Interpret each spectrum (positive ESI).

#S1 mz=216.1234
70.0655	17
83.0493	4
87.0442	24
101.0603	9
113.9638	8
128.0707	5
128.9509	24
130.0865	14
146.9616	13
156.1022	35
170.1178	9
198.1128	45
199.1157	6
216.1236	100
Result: C10H18NO4+; most likely C10H17NO4 as [M+H]+. No structure assigned. Confidence 0.91. It comes off at 0.3 min.
Annotated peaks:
  216.1236: C10H18NO4+ precursor
  198.1128: C10H16NO3+ (H2O lost)
  170.1178: C9H16NO2+ (CH2O2 lost)
  156.1022: C8H14NO2+ (C2H4O2 lost)
  130.0865: C6H12NO2+ (C4H6O2 lost)
  128.0707: C6H10NO2+ (C4H8O2 lost)
  101.0603: C5H9O2+ (C5H9NO2 lost)
  87.0442: C4H7O2+ (C6H11NO2 lost)
  83.0493: C5H7O+ (C5H11NO3 lost)
  70.0655: C4H8N+ (C6H10O4 lost)

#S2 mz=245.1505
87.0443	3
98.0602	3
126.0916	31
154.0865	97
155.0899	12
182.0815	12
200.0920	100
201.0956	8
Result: Composition C11H21N2O4+; not identified further. Confidence 0.99. It comes off at 0.6 min.
Annotated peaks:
  200.0920: C9H14NO4+ (C2H7N lost)
  182.0815: C9H12NO3+ (C2H9NO lost)
  154.0865: C8H12NO2+ (C3H9NO2 lost)
  126.0916: C7H12NO+ (C4H9NO3 lost)

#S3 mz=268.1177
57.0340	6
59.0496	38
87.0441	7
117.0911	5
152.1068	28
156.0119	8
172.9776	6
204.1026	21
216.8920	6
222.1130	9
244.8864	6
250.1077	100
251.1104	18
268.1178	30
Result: C13H18NO5+; most likely C13H17NO5 as [M+H]+. No structure assigned. Confidence 0.85. It comes off at 0.8 min.
Annotated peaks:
  268.1178: C13H18NO5+ precursor
  250.1077: C13H16NO4+ (H2O lost)
  222.1130: C12H16NO3+ (CH2O2 lost)
  204.1026: C12H14NO2+ (CH2O2 + H2O lost)
  152.1068: C9H14NO+ (C4H4O4 lost)
  117.0911: C6H13O2+ (C7H5NO3 lost)
  87.0441: C4H7O2+ (C9H11NO3 lost)
  59.0496: C3H7O+
  57.0340: C3H5O+

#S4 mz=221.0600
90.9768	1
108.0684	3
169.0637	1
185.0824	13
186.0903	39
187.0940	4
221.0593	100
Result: C10H10ClN4+; most likely C10H9ClN4 as [M+H]+. No structure assigned. Confidence 0.98. It comes off at 0.9 min.
Annotated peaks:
  221.0593: C10H10ClN4+ precursor
  186.0903: C10H10N4+•
  185.0824: C10H9N4+ (HCl lost)
Possible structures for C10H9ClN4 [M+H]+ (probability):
  0.15 4-N-(6-chloropyridazin-3-yl)benzene-1,4-diamine, Nc1ccc(Nc2ccc(Cl)nn2)cc1
  0.04 4-N-(5-chloropyrimidin-2-yl)benzene-1,4-diamine, Nc1ccc(Nc2ncc(Cl)cn2)cc1
  0.03 Nc1ccc(Nc2nccc(Cl)n2)cc1 (in silico)
  0.78 something else

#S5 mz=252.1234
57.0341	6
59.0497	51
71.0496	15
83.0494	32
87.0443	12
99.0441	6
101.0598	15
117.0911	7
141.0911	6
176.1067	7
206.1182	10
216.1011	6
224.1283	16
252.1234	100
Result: C13H18NO4+; most likely C13H17NO4 as [M+H]+. No structure assigned. Confidence 0.82. It comes off at 1.2 min.
Annotated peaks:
  252.1234: C13H18NO4+ precursor
  224.1283: C12H18NO3+ (CO lost)
  216.1011: C13H14NO2+ (2 H2O lost)
  206.1182: C12H16NO2+ (CH2O2 lost)
  176.1067: C11H14NO+ (C2H4O3 lost)
  141.0911: C8H13O2+ (C5H5NO2 lost)
  117.0911: C6H13O2+ (C7H5NO2 lost)
  101.0598: C5H9O2+ (C8H9NO2 lost)
  99.0441: C5H7O2+ (C8H11NO2 lost)
  87.0443: C4H7O2+ (C9H11NO2 lost)
  83.0494: C5H7O+ (C8H11NO3 lost)
  71.0496: C4H7O+ (C9H11NO3 lost)
  59.0497: C3H7O+ (C10H11NO3 lost)
  57.0341: C3H5O+ (C10H13NO3 lost)

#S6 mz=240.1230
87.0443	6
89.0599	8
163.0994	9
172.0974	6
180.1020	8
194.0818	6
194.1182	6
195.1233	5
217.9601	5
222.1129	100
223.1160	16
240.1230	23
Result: C12H18NO4+; most likely C12H17NO4 as [M+H]+. No structure assigned. Confidence 0.94. It comes off at 1.3 min.
Annotated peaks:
  240.1230: C12H18NO4+ precursor
  222.1129: C12H16NO3+ (H2O lost)
  194.1182: C11H16NO2+ (CH2O2 lost)
  194.0818: C10H12NO3+ (C2H6O lost)
  180.1020: C10H14NO2+ (C2H4O2 lost)
  172.0974: C8H14NO3+ (C4H4O lost)
  89.0599: C4H9O2+ (C8H9NO2 lost)
  87.0443: C4H7O2+ (C8H11NO2 lost)

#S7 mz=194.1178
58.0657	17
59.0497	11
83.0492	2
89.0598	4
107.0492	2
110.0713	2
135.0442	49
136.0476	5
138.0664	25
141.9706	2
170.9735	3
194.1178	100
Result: Composition C11H16NO2+; not identified further. Confidence 0.99. It comes off at 1.4 min.
Annotated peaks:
  194.1178: C11H16NO2+ precursor
  135.0442: C8H7O2+ (C3H9N lost)
  107.0492: C7H7O+ (C4H9NO lost)
  59.0497: C3H7O+ (C8H9NO lost)
  58.0657: C3H8N+ (C8H8O2 lost)

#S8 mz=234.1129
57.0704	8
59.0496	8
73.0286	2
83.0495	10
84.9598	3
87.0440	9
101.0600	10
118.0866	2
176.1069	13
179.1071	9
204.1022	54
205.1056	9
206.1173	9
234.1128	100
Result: Composition C13H16NO3+; not identified further. Confidence 1.00. It comes off at 1.4 min.
Annotated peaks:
  234.1128: C13H16NO3+ precursor
  206.1173: C12H16NO2+ (CO lost)
  204.1022: C12H14NO2+ (CH2O lost)
  179.1071: C11H15O2+ (C2HNO lost)
  176.1069: C11H14NO+ (C2H2O2 lost)
  101.0600: C5H9O2+ (C8H7NO lost)
  87.0440: C4H7O2+ (C9H9NO lost)
  83.0495: C5H7O+ (C8H9NO2 lost)
  73.0286: C3H5O2+ (C10H11NO lost)
  59.0496: C3H7O+ (C10H9NO2 lost)
  57.0704: C4H9+ (C9H7NO3 lost)

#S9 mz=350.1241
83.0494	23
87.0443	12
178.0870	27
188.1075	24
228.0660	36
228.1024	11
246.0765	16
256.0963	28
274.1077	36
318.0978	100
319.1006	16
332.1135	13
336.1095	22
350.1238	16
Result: C17H20NO7+; most likely C17H19NO7 as [M+H]+. No structure assigned. Confidence 0.91. It comes off at 1.5 min.
Annotated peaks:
  350.1238: C17H20NO7+ precursor
  336.1095: C16H18NO7+ (CH2 lost)
  332.1135: C17H18NO6+ (H2O lost)
  318.0978: C16H16NO6+ (CH4O lost)
  274.1077: C15H16NO4+ (C2H4O3 lost)
  256.0963: C15H14NO3+ (C2H6O4 lost)
  246.0765: C13H12NO4+ (C4H8O3 lost)
  228.1024: C14H14NO2+ (C3H6O5 lost)
  228.0660: C13H10NO3+ (C4H10O4 lost)
  188.1075: C12H14NO+ (C5H6O6 lost)
  178.0870: C10H12NO2+ (C7H8O5 lost)
  87.0443: C4H7O2+
  83.0494: C5H7O+

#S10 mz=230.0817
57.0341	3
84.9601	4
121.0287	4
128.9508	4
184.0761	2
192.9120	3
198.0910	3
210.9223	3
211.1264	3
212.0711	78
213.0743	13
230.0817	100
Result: C13H12NO3+; most likely C13H11NO3 as [M+H]+. No structure assigned. Confidence 0.94. It comes off at 1.5 min.
Annotated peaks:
  230.0817: C13H12NO3+ precursor
  212.0711: C13H10NO2+ (H2O lost)
  121.0287: C7H5O2+ (C6H7NO lost)

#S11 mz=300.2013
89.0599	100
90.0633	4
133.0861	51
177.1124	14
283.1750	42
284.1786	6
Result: C12H26O7, seen as [M+NH4]+; assigned to Hexaethylene glycol, OCCOCCOCCOCCOCCOCCO. Confidence 0.94. It comes off at 1.5 min.
Annotated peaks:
  283.1750: C12H27O7+ (NH3 lost)
  133.0861: C6H13O3+ (*CCOCCOCCO)
  89.0599: C4H9O2+ (*CCOCCO)
Possible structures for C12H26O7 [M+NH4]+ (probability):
  0.94 Hexaethylene glycol, OCCOCCOCCOCCOCCOCCO
  0.06 something else

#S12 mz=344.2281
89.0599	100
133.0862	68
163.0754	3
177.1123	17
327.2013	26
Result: C14H30O8, seen as [M+NH4]+; assigned to heptaethylene glycol, OCCOCCOCCOCCOCCOCCOCCO. Confidence 0.96. It comes off at 1.7 min.
Annotated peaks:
  327.2013: C14H31O8+ (NH3 lost)
  177.1123: C8H17O4+ (*CCOCCOCCOCCO)
  133.0862: C6H13O3+ (*CCOCCOCCO)
  89.0599: C4H9O2+ (*CCOCCO)
Possible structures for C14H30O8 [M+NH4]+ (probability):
  0.96 heptaethylene glycol, OCCOCCOCCOCCOCCOCCOCCO
  0.04 something else

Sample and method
Species: Homo sapiens
Mass spectrometer: Q Exactive
Run details: extract: ethanol-water (9:1); method: C18 reverse phase, positive ESI, Q Exactive; run type: standard
